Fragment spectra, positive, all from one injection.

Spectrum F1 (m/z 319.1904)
vs (>60%): [319.1906 [C19H27O4+ (precursor)] 301.1803 [C19H25O3+]]
s (25-60%): [107.0859 [C8H11+] 273.1855 [C18H25O2+] 301.1437 171.1170 [C13H15+] 259.1337 [C16H19O3+] 283.1696 [C19H23O2+] 157.1011 145.1013 273.1492 [C17H21O3+] 159.1168 213.1282 [C15H17O+] 227.1430 [C16H19O+] 119.0855 [C9H11+] 173.0964 95.0859 [C7H11+] 185.1325 [C14H17+]]
ID: Ion formula C19H27O4+; adduct and structure open. Estimated probability 1.00. It comes off at 8.8 min.

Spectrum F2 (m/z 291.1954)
vs (>60%): [123.1170 [C9H15+] 291.1956 [C18H27O3+ (precursor)] 273.1850 [C18H25O2+]]
s (25-60%): [97.0653 [C6H9O+] 273.1488 81.0704 [C6H9+] 193.0858 [C11H13O3+] 245.1540 [C16H21O2+] 233.1533 [C15H21O2+] 171.1169 [C13H15+] 121.1015 185.1323 [C14H17+] 231.1377 [C15H19O2+] 145.1013 133.1012 159.1168 107.0858 [C8H11+] 157.1010]
ID: Ion formula C18H27O3+; adduct and structure open. Estimated probability 1.00. It comes off at 8.9 min.

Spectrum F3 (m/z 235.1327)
vs (>60%): [153.0546 [C8H9O3+] 235.1321 [C14H19O3+ (precursor)]]
s (25-60%): [175.1118 [C12H15O+] 189.1274 [C13H17O+] 217.1224 [C14H17O2+] 133.1012 119.0857 [C9H11+] 161.1325 [C12H17+] 161.0961 105.0702 [C8H9+]]
m (5-25%): [147.0806 [C10H11O+] 147.1167 [C11H15+] 107.0858 [C8H11+] 175.0754 [C11H11O2+] 81.0705 [C6H9+] 93.0704 [C7H9+] 131.0856 [C10H11+] 173.1322 [C13H17+]]
ID: Ion formula C14H19O3+; adduct and structure open. Estimated probability 0.99. It comes off at 8.9 min.

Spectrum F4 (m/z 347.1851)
vs (>60%): [347.1853 [C20H27O5+ (precursor)]]
s (25-60%): [329.1748 [C20H25O4+] 301.1800 [C19H25O3+] 269.1538 [C18H21O2+] 283.1697 [C19H23O2+] 157.1014 145.1012 107.0859 [C8H11+] 287.1639 133.1012 93.0705 [C7H9+] 199.1122 [C14H15O+] 143.0853 [C11H11+] 81.0706 [C6H9+] 95.0861 [C7H11+]]
m (5-25%): [241.1586 [C17H21O+] 171.1166 [C13H15+] 311.1640 [C20H23O3+]]
ID: Ion formula C20H27O5+; adduct and structure open. Estimated probability 1.00. It comes off at 8.9 min.

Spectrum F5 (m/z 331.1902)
vs (>60%): [331.1905 [C20H27O4+ (precursor)]]
s (25-60%): [313.1805 [C20H25O3+] 159.0806 [C11H11O+] 109.1015 [C8H13+] 285.1852 [C19H25O2+]]
m (5-25%): [185.0962 [C13H13O+] 157.1013 267.1751 [C19H23O+] 111.1171 [C8H15+] 211.1122 [C15H15O+] 271.1674 107.0858 [C8H11+] 313.1435 133.1014 119.0859 [C9H11+] 183.1172 [C14H15+] 225.1632 171.1166 [C13H15+]]
ID: Ion formula C20H27O4+; adduct and structure open. Estimated probability 1.00. It comes off at 8.9 min.

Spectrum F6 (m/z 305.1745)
vs (>60%): [305.1746 [C18H25O4+ (precursor)]]
s (25-60%): [287.1642 [C18H23O3+] 259.1693 [C17H23O2+] 245.1536 [C16H21O2+] 107.0859 [C8H11+] 159.1168 171.1168 [C13H15+]]
m (5-25%): [157.1012 133.1013 199.1483 185.1324 [C14H17+] 145.1013 227.1426 109.0651 [C7H9O+] 269.1534 [C18H21O2+] 241.1590 [C17H21O+] 105.0702 [C8H9+] 161.0961]
ID: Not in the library, but it fragments like parthenolide (C=C1C(=O)OC2C1CCC(C)=CCCC1(C)OC21) offset by +56.0262 = +C3H4O. Formula C18H24O4, [M+H]+. The scaffold is a hypothesis. It comes off at 8.9 min.

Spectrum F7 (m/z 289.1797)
vs (>60%): [289.1800 [C18H25O3+ (precursor)]]
s (25-60%): [271.1695 [C18H23O2+] 229.1224 [C15H17O2+]]
m (5-25%): [171.1167 [C13H15+] 173.0960 243.1744 [C17H23O+] 145.1010 243.1372 119.0858 [C9H11+] 229.1578 187.1121 [C13H15O+] 133.1012 271.1337 107.0858 [C8H11+] 159.1167 151.0755 [C9H11O2+] 215.1062 201.1274 [C14H17O+]]
ID: Ion formula C18H25O3+; adduct and structure open. Estimated probability 0.98. It comes off at 8.9 min.

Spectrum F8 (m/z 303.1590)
vs (>60%): [303.1588 [C18H23O4+ (precursor)]]
s (25-60%): [257.1534 [C17H21O2+] 285.1490 [C18H21O3+] 197.1326 [C15H17+] 133.1013 243.1373 143.0855 [C11H11+] 119.0858 [C9H11+] 157.1012 145.1014 285.1845 171.1171 [C13H15+] 105.0703 [C8H9+] 239.1431 [C17H19O+] 183.1171 [C14H15+] 131.0855 [C10H11+]]
m (5-25%): [107.0857 [C8H11+] 225.1271 [C16H17O+]]
ID: Ion formula C18H23O4+; adduct and structure open. Estimated probability 1.00. It comes off at 9.0 min.

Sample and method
Source given for the study: environmental samples
Mass spectrometer: Q Exactive
Preparation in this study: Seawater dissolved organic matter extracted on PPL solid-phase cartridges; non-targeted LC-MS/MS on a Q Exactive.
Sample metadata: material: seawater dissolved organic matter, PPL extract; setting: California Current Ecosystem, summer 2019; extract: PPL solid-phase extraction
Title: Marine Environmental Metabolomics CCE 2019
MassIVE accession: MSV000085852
